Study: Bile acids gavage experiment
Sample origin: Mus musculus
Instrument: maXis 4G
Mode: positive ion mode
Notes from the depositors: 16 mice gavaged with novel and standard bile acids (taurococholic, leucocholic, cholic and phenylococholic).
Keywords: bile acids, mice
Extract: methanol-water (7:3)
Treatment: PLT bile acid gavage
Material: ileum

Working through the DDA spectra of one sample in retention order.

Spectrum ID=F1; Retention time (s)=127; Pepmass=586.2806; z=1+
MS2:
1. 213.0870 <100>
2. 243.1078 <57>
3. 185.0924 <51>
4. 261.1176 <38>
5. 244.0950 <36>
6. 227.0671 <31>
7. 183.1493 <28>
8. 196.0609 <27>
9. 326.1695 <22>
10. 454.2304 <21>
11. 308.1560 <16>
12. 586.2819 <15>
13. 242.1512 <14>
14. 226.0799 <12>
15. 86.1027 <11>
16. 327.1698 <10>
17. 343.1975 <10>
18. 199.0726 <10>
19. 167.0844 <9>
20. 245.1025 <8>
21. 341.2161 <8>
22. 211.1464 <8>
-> Ion C24H40N7O10+, likely [M+H]+ of C24H39N7O10; structure open. Class: Polypeptides. (p = 0.97).
Ranked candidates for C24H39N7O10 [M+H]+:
CC(C)CC(NC(=O)C1CCCN1C(=O)C(N)CC(=O)O)C(=O)NC(CCC(N)=O)C(=O)NC(CC(N)=O)C(=O)O (in silico) 12%
something else 88%
Fragment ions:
183.1493 C10H19N2O+
185.0924 C8H13N2O3+
196.0609 C9H10NO4+
227.0671 C9H11N2O5+
242.1512 C11H20N3O3+
243.1078 C8H19O8+
245.1025 C11H17O6+
326.1695 C10H24N5O7+
341.2161 C11H29N6O6+
586.2819 precursor

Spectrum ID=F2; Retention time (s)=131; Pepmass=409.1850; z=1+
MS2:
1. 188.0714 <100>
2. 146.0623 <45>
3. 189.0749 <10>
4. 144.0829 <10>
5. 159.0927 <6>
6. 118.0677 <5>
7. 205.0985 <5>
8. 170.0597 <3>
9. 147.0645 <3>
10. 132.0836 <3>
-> The ion is C22H25N4O4+. Class: Indoles and derivatives. (p = 0.99).
Ranked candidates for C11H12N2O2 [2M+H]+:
Tryptophan, NC(Cc1c[nH]c2ccccc12)C(=O)O 30%
something else 70%
Fragment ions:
159.0927 C10H11N2+
188.0714 C11H10NO2+
205.0985 C11H13N2O2+

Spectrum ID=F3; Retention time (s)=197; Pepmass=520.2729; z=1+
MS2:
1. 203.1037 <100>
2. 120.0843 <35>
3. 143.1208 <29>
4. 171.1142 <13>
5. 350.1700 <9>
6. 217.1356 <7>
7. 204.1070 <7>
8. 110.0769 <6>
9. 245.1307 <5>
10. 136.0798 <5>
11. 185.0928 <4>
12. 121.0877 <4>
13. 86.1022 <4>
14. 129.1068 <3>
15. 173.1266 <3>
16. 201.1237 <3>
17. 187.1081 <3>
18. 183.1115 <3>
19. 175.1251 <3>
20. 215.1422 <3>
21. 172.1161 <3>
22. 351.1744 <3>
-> Ion C25H38N5O7+, likely [M+H]+ of C25H37N5O7; structure open. Class: Polypeptides. (p = 0.97).
Fragment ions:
171.1142 C8H15N2O2+
185.0928 C8H13N2O3+
203.1037 C8H15N2O4+
217.1356 C13H17N2O+
245.1307 C14H17N2O2+
350.1700 C12H24N5O7+

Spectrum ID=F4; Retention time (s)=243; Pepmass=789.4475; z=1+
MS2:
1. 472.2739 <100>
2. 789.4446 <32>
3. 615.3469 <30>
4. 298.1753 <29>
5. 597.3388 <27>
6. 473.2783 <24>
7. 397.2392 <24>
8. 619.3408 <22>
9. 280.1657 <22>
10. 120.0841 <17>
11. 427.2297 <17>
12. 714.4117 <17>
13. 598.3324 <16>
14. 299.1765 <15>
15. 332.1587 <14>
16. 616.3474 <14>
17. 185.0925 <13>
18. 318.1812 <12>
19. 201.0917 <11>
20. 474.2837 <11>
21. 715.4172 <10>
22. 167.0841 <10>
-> Ion C38H61N8O10+, likely [M+H]+ of C38H60N8O10; structure open. Class: Polypeptides. (p = 0.93).
Fragment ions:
185.0925 C8H13N2O3+
201.0917 C13H13O2+
299.1765 C18H23N2O2+
332.1587 C12H22N5O6+
714.4117 C37H56N5O9+ loss of CH5N3O
715.4172 C35H55N8O8+ loss of C3H6O2

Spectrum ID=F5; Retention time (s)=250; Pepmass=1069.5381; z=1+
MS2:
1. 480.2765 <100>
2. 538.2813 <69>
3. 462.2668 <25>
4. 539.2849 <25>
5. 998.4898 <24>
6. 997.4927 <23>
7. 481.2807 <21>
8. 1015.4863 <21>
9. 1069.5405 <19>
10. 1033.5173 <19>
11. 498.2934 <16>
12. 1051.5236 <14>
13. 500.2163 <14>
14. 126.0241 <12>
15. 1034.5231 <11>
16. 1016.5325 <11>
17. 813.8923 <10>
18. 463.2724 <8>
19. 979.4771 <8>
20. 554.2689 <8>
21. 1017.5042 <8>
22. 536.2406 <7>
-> The ion is C52H90KN2O14S2+. Another ion of the same compound would help confirm this. (p = 0.90).
Fragment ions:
979.4771 C49H80KO13S2+ loss of C3H10N2O
997.4927 C48H82KN2O13S2+ loss of C4H8O
998.4898 C52H81KNO11S2+ loss of H9NO3
1017.5042 C51H82KN2O12S2+ loss of CH8O2
1069.5405 precursor

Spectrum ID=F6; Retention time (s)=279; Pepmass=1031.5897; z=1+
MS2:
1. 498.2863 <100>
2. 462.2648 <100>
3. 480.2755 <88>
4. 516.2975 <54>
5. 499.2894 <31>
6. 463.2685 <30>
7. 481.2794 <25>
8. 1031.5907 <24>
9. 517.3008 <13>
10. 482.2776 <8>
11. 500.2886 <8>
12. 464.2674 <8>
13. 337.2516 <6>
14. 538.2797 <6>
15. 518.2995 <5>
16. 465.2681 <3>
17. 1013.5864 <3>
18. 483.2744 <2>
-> The ion is C52H91N2O14S2+. Class: Steroids and steroid derivatives. (p = 0.94).
Fragment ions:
462.2648 C29H36NO4+
1031.5907 precursor

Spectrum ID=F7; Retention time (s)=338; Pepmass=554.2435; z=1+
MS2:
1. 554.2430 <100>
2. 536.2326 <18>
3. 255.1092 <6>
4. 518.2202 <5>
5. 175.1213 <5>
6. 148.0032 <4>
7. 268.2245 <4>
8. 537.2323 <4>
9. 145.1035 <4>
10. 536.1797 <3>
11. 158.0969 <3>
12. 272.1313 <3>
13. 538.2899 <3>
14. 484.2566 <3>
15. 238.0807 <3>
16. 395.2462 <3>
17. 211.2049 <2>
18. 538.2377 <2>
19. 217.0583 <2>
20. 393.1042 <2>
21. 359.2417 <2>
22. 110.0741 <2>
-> Formula only (level 4): ion C26H30F2N9O3+; adduct uncertain.
Fragment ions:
145.1035 C8H14FO+
272.1313 C14H15FN5+
395.2462 C21H29N7O+•
484.2566 C26H30N9O+ loss of F2O2
518.2202 C26H27FN8O3+•
536.2326 C26H28F2N9O2+ loss of H2O
554.2430 precursor

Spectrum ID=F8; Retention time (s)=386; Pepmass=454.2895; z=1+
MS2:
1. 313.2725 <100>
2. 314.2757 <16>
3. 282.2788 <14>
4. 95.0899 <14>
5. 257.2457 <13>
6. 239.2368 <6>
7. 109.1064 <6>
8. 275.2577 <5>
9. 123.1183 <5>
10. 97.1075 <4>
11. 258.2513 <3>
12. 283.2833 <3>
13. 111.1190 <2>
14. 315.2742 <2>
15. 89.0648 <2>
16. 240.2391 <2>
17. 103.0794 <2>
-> Lipid: LPE 16:0 (C21H44NO7P, [M+H]+).
Fragment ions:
123.1183 C9H15+
239.2368 C16H31O+
282.2788 C18H36NO+

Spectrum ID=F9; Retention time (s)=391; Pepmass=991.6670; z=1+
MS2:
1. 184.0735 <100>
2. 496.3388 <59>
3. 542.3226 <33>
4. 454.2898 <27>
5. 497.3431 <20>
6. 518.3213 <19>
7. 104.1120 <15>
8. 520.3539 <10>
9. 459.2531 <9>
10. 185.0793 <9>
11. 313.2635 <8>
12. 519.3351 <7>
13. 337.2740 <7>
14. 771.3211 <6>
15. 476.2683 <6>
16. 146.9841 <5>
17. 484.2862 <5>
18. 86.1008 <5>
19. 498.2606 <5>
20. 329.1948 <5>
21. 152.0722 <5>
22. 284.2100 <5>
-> The ion is C48H101N2O14P2+. (p = 0.96).
Fragment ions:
146.9841 C4H4O4P+
152.0722 C8H10NO2+
184.0735 C5H15NO4P+
313.2635 C21H33N2+
329.1948 C12H29N2O8+
337.2740 C21H37O3+

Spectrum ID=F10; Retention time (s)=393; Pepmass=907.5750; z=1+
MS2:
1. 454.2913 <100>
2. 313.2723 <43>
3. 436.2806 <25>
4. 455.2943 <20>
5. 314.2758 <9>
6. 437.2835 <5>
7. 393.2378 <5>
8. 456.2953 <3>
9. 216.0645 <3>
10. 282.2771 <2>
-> The ion is C42H89N2O14P2+. Class: Glycerophospholipids. (p = 1.00)

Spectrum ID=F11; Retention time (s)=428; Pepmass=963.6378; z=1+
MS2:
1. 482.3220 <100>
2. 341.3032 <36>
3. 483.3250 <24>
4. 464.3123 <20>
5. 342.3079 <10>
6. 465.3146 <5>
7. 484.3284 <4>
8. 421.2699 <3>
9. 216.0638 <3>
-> The ion is C46H97N2O14P2+. Class: Glycerophospholipids. (p = 0.95)

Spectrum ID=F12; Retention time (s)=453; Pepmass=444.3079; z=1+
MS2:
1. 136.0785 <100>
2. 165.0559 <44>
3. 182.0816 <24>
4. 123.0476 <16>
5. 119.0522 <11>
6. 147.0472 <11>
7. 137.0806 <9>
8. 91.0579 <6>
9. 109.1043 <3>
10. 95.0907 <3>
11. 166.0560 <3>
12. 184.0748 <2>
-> [M+H]+ of FA 18:2 amide of tyrosine, C27H41NO4; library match, given at the level the spectrum supports.
Fragment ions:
165.0559 C9H9O3+
182.0816 C9H12NO3+

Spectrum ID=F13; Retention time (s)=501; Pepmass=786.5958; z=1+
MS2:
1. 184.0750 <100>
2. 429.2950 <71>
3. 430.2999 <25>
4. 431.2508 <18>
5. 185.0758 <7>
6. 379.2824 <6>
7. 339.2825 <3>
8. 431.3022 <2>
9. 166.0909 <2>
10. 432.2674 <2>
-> phosphatidylcholine; PC 36:2; C44H84NO8P; [M+H]+.
Fragment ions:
184.0750 C5H15NO4P+

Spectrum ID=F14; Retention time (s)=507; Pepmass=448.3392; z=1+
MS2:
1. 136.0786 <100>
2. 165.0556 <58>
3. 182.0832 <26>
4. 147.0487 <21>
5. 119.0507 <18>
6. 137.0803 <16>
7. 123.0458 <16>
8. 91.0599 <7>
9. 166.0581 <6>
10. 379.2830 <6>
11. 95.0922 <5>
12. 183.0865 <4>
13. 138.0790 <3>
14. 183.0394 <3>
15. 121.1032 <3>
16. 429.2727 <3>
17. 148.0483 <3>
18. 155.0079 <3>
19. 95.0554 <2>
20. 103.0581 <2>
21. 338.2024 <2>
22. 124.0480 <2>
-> Level 2: C27H45NO4 | [M+H]+ | CCCCCCCCCCCCCCCCCC(=O)NC(Cc1ccc(O)cc1)C(=O)O Branching and double-bond position are not determined by this spectrum.
Fragment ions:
165.0556 C9H9O3+

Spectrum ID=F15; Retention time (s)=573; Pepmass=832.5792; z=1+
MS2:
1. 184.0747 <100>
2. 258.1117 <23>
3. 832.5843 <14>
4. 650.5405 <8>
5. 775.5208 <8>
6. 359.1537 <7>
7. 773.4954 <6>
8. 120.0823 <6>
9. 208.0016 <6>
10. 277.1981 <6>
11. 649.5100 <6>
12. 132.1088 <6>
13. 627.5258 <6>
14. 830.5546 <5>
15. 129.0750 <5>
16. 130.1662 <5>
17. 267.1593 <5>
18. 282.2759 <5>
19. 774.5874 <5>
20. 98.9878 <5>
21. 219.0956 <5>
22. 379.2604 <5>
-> Level 3: PC 40:7 | C48H82NO8P | [M+H]+.
Fragment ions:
120.0823 C8H10N+
184.0747 C5H15NO4P+
208.0016 C5H7NO6P+
258.1117 C8H21NO6P+
267.1593 C15H23O4+
379.2604 C19H40O5P+
832.5843 precursor
